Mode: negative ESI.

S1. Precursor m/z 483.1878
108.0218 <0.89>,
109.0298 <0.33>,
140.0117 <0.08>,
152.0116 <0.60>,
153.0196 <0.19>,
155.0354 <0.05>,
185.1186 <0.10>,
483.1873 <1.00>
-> Ion C23H31O11-, likely [M-H]- of C23H32O11; structure open. (p = 0.95). Collision energy 27.5.
Annotated peaks: 108.0218: C6H4O2-•; 109.0298: C6H5O2-; 152.0116: C7H4O4-•; 153.0196: C7H5O4-; 155.0354: C7H7O4-; 185.1186: C10H17O3-; 483.1873: precursor

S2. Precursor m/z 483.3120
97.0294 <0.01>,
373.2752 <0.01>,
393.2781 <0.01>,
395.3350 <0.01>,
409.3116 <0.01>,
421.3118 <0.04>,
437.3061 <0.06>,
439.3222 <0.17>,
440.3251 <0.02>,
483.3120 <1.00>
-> Ion formula C30H43O5-; adduct and structure open. (p = 1.00). Collision energy 27.5.
Annotated peaks: 97.0294: C5H5O2-; 373.2752: C24H37O3-; 409.3116: C28H41O2- (C2H2O3 lost); 421.3118: C29H41O2- (CH2O3 lost); 437.3061: C29H41O3- (CH2O2 lost); 439.3222: C29H43O3- (CO2 lost); 483.3120: precursor

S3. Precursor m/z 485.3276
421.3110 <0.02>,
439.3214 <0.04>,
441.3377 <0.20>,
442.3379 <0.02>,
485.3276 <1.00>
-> Ion formula C30H45O5-; adduct and structure open. (p = 1.00). Collision energy 27.5.
Annotated peaks: 421.3110: C29H41O2- (CH2O2 + H2O lost); 439.3214: C29H43O3- (CH2O2 lost); 441.3377: C29H45O3- (CO2 lost); 485.3276: precursor

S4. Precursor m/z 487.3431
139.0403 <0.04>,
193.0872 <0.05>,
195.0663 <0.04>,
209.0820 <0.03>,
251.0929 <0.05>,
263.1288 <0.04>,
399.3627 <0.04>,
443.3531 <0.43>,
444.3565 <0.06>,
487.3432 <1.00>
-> Ion formula C30H47O5-; adduct and structure open. (p = 1.00). Collision energy 27.5.
Annotated peaks: 139.0403: C7H7O3-; 193.0872: C11H13O3-; 195.0663: C10H11O4-; 209.0820: C11H13O4-; 251.0929: C13H15O5-; 263.1288: C15H19O4-; 399.3627: C28H47O- (C2O4 lost); 443.3531: C29H47O3- (CO2 lost); 487.3432: precursor

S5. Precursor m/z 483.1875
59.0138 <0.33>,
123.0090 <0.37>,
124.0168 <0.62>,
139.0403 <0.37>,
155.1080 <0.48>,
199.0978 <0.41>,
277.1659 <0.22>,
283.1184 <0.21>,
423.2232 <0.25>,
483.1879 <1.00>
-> Ion C23H31O11-, likely [M-H]- of C23H32O11; structure open. (p = 0.95). Collision energy 27.5.
Annotated peaks: 59.0138: C2H3O2-; 124.0168: C6H4O3-•; 139.0403: C7H7O3-; 155.1080: C9H15O2-; 199.0978: C10H15O4-; 277.1659: C13H25O6-; 283.1184: C14H19O6-; 483.1879: precursor

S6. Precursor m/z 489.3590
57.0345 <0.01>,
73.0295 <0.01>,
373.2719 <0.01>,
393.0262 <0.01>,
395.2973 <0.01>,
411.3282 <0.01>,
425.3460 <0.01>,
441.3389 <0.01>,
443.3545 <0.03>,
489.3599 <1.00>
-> Ion formula C30H49O5-; adduct and structure open. Likely class: Prenol lipids. (p = 1.00). Collision energy 27.5.
Annotated peaks: 57.0345: C3H5O-; 73.0295: C3H5O2-; 395.2973: C27H39O2- (C3H10O3 lost); 411.3282: C28H43O2- (C2H6O3 lost); 441.3389: C29H45O3- (CH4O2 lost); 443.3545: C29H47O3- (CH2O2 lost); 489.3599: precursor

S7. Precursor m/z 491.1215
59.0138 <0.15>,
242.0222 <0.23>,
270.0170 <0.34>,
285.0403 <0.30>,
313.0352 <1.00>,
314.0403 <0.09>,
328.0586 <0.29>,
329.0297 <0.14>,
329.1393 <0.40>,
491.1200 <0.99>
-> Ion C23H23O12-, likely [M-H]- of C23H24O12; structure open. Likely class: Flavonoids. (p = 0.99). Collision energy 27.5.
Annotated peaks: 59.0138: C2H3O2-; 285.0403: C15H9O6-; 313.0352: C16H9O7-; 328.0586: C17H12O7-•; 329.0297: C16H9O8-; 329.1393: C19H21O5-; 491.1200: precursor

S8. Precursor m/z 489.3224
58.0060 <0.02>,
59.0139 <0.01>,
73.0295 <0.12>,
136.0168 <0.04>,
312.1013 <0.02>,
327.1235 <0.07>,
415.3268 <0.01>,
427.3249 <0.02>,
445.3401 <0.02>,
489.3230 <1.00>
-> Ion C29H45O6-, likely [M-H]- of C29H46O6; structure open. (p = 0.92). Collision energy 27.5.
Annotated peaks: 59.0139: C2H3O2-; 73.0295: C3H5O2-; 136.0168: C7H4O3-•; 489.3230: precursor

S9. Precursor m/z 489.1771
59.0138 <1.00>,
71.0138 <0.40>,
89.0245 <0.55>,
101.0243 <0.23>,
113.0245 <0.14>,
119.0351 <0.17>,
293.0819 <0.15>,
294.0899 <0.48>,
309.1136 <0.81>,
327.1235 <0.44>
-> Ion C25H29O10-, likely [M-H]- of C25H30O10; structure open. (p = 0.98). Collision energy 27.5.
Annotated peaks: 59.0138: C2H3O2-; 71.0138: C3H3O2-; 89.0245: C3H5O3-; 101.0243: C4H5O3-; 113.0245: C5H5O3-; 119.0351: C4H7O4-; 293.0819: C18H13O4-; 294.0899: C18H14O4-•; 309.1136: C19H17O4-; 327.1235: C19H19O5-

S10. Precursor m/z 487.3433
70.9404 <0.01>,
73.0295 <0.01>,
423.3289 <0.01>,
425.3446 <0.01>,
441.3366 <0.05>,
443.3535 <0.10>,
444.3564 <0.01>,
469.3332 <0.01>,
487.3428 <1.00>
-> Ion formula C30H47O5-; adduct and structure open. (p = 1.00). Collision energy 27.5.
Annotated peaks: 73.0295: C3H5O2-; 423.3289: C29H43O2- (CH2O2 + H2O lost); 425.3446: C29H45O2- (CH2O3 lost); 441.3366: C29H45O3- (CH2O2 lost); 443.3535: C29H47O3- (CO2 lost); 469.3332: C30H45O4- (H2O lost); 487.3428: precursor

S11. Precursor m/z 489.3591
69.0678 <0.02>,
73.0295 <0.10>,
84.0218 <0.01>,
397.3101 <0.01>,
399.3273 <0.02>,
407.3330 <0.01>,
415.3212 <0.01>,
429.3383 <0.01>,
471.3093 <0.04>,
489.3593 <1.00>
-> Ion formula C30H49O5-; adduct and structure open. (p = 0.99). Collision energy 27.5.
Annotated peaks: 73.0295: C3H5O2-; 399.3273: C27H43O2- (C3H6O3 lost); 407.3330: C29H43O- (CH6O4 lost); 415.3212: C27H43O3- (C3H6O2 lost); 429.3383: C28H45O3- (C2H4O2 lost); 489.3593: precursor

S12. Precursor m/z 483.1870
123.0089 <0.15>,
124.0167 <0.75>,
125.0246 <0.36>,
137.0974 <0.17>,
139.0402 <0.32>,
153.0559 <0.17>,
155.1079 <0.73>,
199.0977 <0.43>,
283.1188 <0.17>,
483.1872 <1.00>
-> Ion C23H31O11-, likely [M-H]- of C23H32O11; structure open. (p = 0.95). Collision energy 27.5.
Annotated peaks: 124.0167: C6H4O3-•; 125.0246: C6H5O3-; 137.0974: C9H13O-; 139.0402: C7H7O3-; 153.0559: C8H9O3-; 155.1079: C9H15O2-; 199.0977: C10H15O4-; 283.1188: C14H19O6-; 483.1872: precursor

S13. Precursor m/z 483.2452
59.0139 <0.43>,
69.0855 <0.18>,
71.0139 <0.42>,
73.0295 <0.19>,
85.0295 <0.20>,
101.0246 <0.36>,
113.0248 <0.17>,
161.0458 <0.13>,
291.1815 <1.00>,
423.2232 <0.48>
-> Ion formula C21H39O12-; adduct and structure open. Likely class: Fatty Acyls. (p = 0.99). Collision energy 27.5.
Annotated peaks: 59.0139: C2H3O2-; 71.0139: C3H3O2-; 73.0295: C3H5O2-; 85.0295: C4H5O2-; 101.0246: C4H5O3-; 113.0248: C5H5O3-; 161.0458: C6H9O5-; 291.1815: C14H27O6-; 423.2232: C19H35O10- (C2H4O2 lost)

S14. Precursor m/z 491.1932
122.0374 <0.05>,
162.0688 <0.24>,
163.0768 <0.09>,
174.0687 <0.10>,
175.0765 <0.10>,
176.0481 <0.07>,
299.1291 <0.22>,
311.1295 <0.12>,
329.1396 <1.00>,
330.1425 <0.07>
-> Ion C25H31O10-, likely [M-H]- of C25H32O10; structure open. (p = 0.98). Collision energy 27.5.
Annotated peaks: 162.0688: C10H10O2-•; 163.0768: C10H11O2-; 175.0765: C11H11O2-; 299.1291: C18H19O4-; 311.1295: C19H19O4-; 329.1396: C19H21O5-

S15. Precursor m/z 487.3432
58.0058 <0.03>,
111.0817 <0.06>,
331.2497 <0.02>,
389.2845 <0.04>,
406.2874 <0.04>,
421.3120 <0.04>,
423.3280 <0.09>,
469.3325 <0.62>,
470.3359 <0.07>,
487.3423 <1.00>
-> Ion formula C30H47O5-; adduct and structure open. Likely class: Prenol lipids. (p = 1.00). Collision energy 27.5.
Annotated peaks: 111.0817: C7H11O-; 331.2497: C18H35O5-; 389.2845: C28H37O- (C2H10O4 lost); 421.3120: C29H41O2- (CH6O3 lost); 423.3280: C29H43O2- (CH2O2 + H2O lost); 469.3325: C30H45O4- (H2O lost); 487.3423: precursor

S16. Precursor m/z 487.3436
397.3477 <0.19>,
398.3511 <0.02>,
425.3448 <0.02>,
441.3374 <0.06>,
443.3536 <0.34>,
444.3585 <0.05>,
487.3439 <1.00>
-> Ion formula C30H47O5-; adduct and structure open. (p = 1.00). Collision energy 27.5.
Annotated peaks: 397.3477: C28H45O- (C2H2O4 lost); 441.3374: C29H45O3- (CH2O2 lost); 443.3536: C29H47O3- (CO2 lost); 487.3439: precursor

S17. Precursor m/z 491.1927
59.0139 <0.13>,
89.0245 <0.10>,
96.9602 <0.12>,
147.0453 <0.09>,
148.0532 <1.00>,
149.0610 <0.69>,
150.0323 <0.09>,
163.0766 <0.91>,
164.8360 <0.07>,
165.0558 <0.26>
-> Ion C25H31O10-, likely [M-H]- of C25H32O10; structure open. (p = 0.94). Collision energy 27.5.
Annotated peaks: 59.0139: C2H3O2-; 89.0245: C3H5O3-; 147.0453: C9H7O2-; 148.0532: C9H8O2-•; 149.0610: C9H9O2-; 163.0766: C10H11O2-; 165.0558: C9H9O3-

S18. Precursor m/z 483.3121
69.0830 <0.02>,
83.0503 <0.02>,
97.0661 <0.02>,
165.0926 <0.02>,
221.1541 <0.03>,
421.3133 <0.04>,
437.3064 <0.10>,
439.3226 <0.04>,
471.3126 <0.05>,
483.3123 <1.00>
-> Ion formula C30H43O5-; adduct and structure open. Likely class: Prenol lipids. (p = 1.00). Collision energy 27.5.
Annotated peaks: 83.0503: C5H7O-; 97.0661: C6H9O-; 165.0926: C10H13O2-; 221.1541: C14H21O2-; 421.3133: C29H41O2- (CH2O3 lost); 437.3064: C29H41O3- (CH2O2 lost); 439.3226: C29H43O3- (CO2 lost); 483.3123: precursor

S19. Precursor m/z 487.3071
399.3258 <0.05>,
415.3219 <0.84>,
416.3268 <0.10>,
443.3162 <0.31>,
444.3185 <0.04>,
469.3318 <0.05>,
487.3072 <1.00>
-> Ion formula C29H43O6-; adduct and structure open. (p = 0.90). Collision energy 27.5.
Annotated peaks: 415.3219: C27H43O3- (C2O3 lost); 443.3162: C28H43O4- (CO2 lost); 487.3072: precursor

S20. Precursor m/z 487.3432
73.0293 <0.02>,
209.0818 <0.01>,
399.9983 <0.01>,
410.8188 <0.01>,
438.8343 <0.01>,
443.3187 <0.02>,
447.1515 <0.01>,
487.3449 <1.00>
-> Ion formula C30H47O5-; adduct and structure open. (p = 0.92). Collision energy 27.5.
Annotated peaks: 73.0293: C3H5O2-; 209.0818: C11H13O4-; 443.3187: C28H43O4- (C2H4O lost); 487.3449: precursor

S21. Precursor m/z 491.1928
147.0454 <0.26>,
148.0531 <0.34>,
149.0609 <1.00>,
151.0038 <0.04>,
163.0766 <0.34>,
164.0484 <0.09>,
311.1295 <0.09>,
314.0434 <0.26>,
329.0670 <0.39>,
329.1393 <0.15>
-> Ion C25H31O10-, likely [M-H]- of C25H32O10; structure open. (p = 0.97). Collision energy 27.5.
Annotated peaks: 147.0454: C9H7O2-; 148.0531: C9H8O2-•; 149.0609: C9H9O2-; 163.0766: C10H11O2-; 311.1295: C19H19O4-; 314.0434: C16H10O7-•; 329.0670: C17H13O7-; 329.1393: C19H21O5-

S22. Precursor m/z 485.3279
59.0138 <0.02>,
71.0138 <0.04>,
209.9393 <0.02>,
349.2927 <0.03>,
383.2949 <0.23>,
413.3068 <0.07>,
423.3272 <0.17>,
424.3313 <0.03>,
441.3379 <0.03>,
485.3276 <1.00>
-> Ion formula C30H45O5-; adduct and structure open. Likely class: Prenol lipids. (p = 1.00). Collision energy 27.5.
Annotated peaks: 59.0138: C2H3O2-; 71.0138: C3H3O2-; 383.2949: C26H39O2-; 413.3068: C27H41O3- (C3H4O2 lost); 423.3272: C29H43O2- (CH2O3 lost); 441.3379: C29H45O3- (CO2 lost); 485.3276: precursor

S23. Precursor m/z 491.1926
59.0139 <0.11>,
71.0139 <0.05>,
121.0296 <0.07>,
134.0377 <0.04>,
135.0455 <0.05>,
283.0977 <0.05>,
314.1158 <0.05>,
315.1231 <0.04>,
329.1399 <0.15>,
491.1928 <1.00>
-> Ion C25H31O10-, likely [M-H]- of C25H32O10; structure open. (p = 0.95). Collision energy 27.5.
Annotated peaks: 59.0139: C2H3O2-; 71.0139: C3H3O2-; 121.0296: C7H5O2-; 134.0377: C8H6O2-•; 135.0455: C8H7O2-; 283.0977: C17H15O4-; 314.1158: C18H18O5-•; 315.1231: C18H19O5-; 329.1399: C19H21O5-; 491.1928: precursor

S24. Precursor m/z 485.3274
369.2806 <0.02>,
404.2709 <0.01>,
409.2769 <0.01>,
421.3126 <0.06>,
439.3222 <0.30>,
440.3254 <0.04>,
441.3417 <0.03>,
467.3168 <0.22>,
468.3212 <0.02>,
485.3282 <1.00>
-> Ion formula C30H45O5-; adduct and structure open. Likely class: Prenol lipids. (p = 1.00). Collision energy 27.5.
Annotated peaks: 369.2806: C25H37O2-; 421.3126: C29H41O2- (CH2O2 + H2O lost); 439.3222: C29H43O3- (CH2O2 lost); 467.3168: C30H43O4- (H2O lost); 485.3282: precursor

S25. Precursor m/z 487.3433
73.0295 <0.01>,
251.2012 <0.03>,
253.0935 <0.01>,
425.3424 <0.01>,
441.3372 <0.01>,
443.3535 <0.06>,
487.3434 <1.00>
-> Ion formula C30H47O5-; adduct and structure open. (p = 0.99). Collision energy 27.5.
Annotated peaks: 73.0295: C3H5O2-; 251.2012: C16H27O2-; 425.3424: C29H45O2- (CH2O3 lost); 441.3372: C29H45O3- (CH2O2 lost); 443.3535: C29H47O3- (CO2 lost); 487.3434: precursor

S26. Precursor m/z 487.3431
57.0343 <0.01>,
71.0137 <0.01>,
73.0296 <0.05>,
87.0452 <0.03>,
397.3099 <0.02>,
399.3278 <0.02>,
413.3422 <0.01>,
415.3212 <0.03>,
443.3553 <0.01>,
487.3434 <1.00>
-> Ion formula C30H47O5-; adduct and structure open. (p = 0.99). Collision energy 27.5.
Annotated peaks: 57.0343: C3H5O-; 71.0137: C3H3O2-; 73.0296: C3H5O2-; 87.0452: C4H7O2-; 399.3278: C27H43O2- (C3H4O3 lost); 413.3422: C28H45O2- (C2H2O3 lost); 415.3212: C27H43O3- (C3H4O2 lost); 443.3553: C29H47O3- (CO2 lost); 487.3434: precursor

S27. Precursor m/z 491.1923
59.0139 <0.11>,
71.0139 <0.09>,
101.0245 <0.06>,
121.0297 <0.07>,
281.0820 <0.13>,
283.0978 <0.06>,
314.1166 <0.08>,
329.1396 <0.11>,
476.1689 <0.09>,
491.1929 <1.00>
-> Ion C25H31O10-, likely [M-H]- of C25H32O10; structure open. (p = 0.99). Collision energy 27.5.
Annotated peaks: 59.0139: C2H3O2-; 71.0139: C3H3O2-; 101.0245: C4H5O3-; 121.0297: C7H5O2-; 281.0820: C17H13O4-; 283.0978: C17H15O4-; 314.1166: C18H18O5-•; 329.1396: C19H21O5-; 476.1689: C24H28O10-•; 491.1929: precursor

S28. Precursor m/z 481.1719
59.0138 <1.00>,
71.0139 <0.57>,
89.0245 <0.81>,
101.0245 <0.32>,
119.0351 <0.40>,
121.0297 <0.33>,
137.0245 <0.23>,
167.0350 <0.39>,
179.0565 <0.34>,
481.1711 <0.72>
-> Ion formula C23H29O11-; adduct and structure open. (p = 0.98). Collision energy 27.5.
Annotated peaks: 59.0138: C2H3O2-; 71.0139: C3H3O2-; 89.0245: C3H5O3-; 101.0245: C4H5O3-; 119.0351: C4H7O4-; 121.0297: C7H5O2-; 137.0245: C7H5O3-; 167.0350: C8H7O4-; 179.0565: C6H11O6-; 481.1711: precursor

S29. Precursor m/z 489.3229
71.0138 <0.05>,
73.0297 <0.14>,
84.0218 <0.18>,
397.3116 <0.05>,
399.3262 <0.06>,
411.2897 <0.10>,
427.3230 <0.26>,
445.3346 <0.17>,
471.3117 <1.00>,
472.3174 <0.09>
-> Ion C29H45O6-, likely [M-H]- of C29H46O6; structure open. (p = 0.96). Collision energy 27.5.
Annotated peaks: 71.0138: C3H3O2-; 73.0297: C3H5O2-; 397.3116: C27H41O2- (C2H4O4 lost); 399.3262: C27H43O2- (C2H2O4 lost); 411.2897: C27H39O3- (C2H6O3 lost); 427.3230: C28H43O3- (CH2O3 lost); 471.3117: C29H43O5- (H2O lost)

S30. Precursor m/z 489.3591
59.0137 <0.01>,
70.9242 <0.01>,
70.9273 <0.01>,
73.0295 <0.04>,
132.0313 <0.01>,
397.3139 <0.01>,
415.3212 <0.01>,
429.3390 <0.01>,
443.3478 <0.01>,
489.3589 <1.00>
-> Ion formula C30H49O5-; adduct and structure open. (p = 0.98). Collision energy 27.5.
Annotated peaks: 59.0137: C2H3O2-; 73.0295: C3H5O2-; 415.3212: C27H43O3- (C3H6O2 lost); 429.3390: C28H45O3- (C2H4O2 lost); 489.3589: precursor

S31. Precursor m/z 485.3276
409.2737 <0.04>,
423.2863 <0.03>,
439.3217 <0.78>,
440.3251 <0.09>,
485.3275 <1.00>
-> Ion formula C30H45O5-; adduct and structure open. Likely class: Prenol lipids. (p = 1.00). Collision energy 27.5.
Annotated peaks: 439.3217: C29H43O3- (CH2O2 lost); 485.3275: precursor

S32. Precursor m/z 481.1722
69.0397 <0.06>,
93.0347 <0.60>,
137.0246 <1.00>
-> Ion C23H29O11-, likely [M-H]- of C23H30O11; structure open. (p = 0.97). Collision energy 27.5.
Annotated peaks: 93.0347: C6H5O-; 137.0246: C7H5O3-

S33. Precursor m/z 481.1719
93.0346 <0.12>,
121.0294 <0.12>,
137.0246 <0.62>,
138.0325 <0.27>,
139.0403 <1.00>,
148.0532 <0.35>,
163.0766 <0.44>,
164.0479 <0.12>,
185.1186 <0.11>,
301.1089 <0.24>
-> Ion C23H29O11-, likely [M-H]- of C23H30O11; structure open. (p = 0.96). Collision energy 27.5.
Annotated peaks: 93.0346: C6H5O-; 121.0294: C7H5O2-; 137.0246: C7H5O3-; 138.0325: C7H6O3-•; 139.0403: C7H7O3-; 148.0532: C9H8O2-•; 163.0766: C10H11O2-; 164.0479: C9H8O3-•; 185.1186: C10H17O3-; 301.1089: C17H17O5-

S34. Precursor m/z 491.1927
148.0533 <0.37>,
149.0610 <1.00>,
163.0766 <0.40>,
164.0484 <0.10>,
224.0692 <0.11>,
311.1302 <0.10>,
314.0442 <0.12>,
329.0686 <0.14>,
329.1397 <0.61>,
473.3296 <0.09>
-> Ion C25H31O10-, likely [M-H]- of C25H32O10; structure open. (p = 0.96). Collision energy 27.5.
Annotated peaks: 148.0533: C9H8O2-•; 149.0610: C9H9O2-; 163.0766: C10H11O2-; 164.0484: C9H8O3-•; 224.0692: C11H12O5-•; 311.1302: C19H19O4-; 314.0442: C16H10O7-•; 329.1397: C19H21O5-

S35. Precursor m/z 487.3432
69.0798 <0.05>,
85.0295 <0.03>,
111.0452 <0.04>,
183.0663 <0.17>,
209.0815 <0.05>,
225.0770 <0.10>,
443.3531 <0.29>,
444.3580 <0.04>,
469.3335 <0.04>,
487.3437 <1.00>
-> Ion formula C30H47O5-; adduct and structure open. (p = 0.99). Collision energy 27.5.
Annotated peaks: 85.0295: C4H5O2-; 111.0452: C6H7O2-; 183.0663: C9H11O4-; 209.0815: C11H13O4-; 225.0770: C11H13O5-; 443.3531: C29H47O3- (CO2 lost); 469.3335: C30H45O4- (H2O lost); 487.3437: precursor

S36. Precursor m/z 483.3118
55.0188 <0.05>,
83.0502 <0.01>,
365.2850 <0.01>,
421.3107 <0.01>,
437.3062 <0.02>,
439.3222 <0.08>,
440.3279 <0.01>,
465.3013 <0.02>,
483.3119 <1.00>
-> Ion formula C30H43O5-; adduct and structure open. (p = 1.00). Collision energy 27.5.
Annotated peaks: 55.0188: C3H3O-; 83.0502: C5H7O-; 365.2850: C26H37O-; 421.3107: C29H41O2- (CH2O3 lost); 437.3062: C29H41O3- (CH2O2 lost); 439.3222: C29H43O3- (CO2 lost); 465.3013: C30H41O4- (H2O lost); 483.3119: precursor

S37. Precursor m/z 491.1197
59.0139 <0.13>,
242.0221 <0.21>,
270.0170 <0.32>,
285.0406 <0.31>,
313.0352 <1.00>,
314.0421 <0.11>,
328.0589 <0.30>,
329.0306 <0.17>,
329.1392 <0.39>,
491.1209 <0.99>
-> Ion C23H23O12-, likely [M-H]- of C23H24O12; structure open. Likely class: Flavonoids. (p = 0.99). Collision energy 27.5.
Annotated peaks: 59.0139: C2H3O2-; 285.0406: C15H9O6-; 313.0352: C16H9O7-; 328.0589: C17H12O7-•; 329.0306: C16H9O8-; 329.1392: C19H21O5-; 491.1209: precursor

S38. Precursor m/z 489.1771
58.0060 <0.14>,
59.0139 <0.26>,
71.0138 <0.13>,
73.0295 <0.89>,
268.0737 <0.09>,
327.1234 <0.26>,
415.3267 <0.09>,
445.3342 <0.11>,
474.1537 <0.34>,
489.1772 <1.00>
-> Ion formula probably C25H29O10-. (p = 0.84). Collision energy 27.5.
Annotated peaks: 59.0139: C2H3O2-; 71.0138: C3H3O2-; 73.0295: C3H5O2-; 268.0737: C16H12O4-•; 327.1234: C19H19O5-; 474.1537: C24H26O10-•; 489.1772: precursor

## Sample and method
Organism listed for the study: Callistemon rigidus
Acquired on: Q Exactive
Study: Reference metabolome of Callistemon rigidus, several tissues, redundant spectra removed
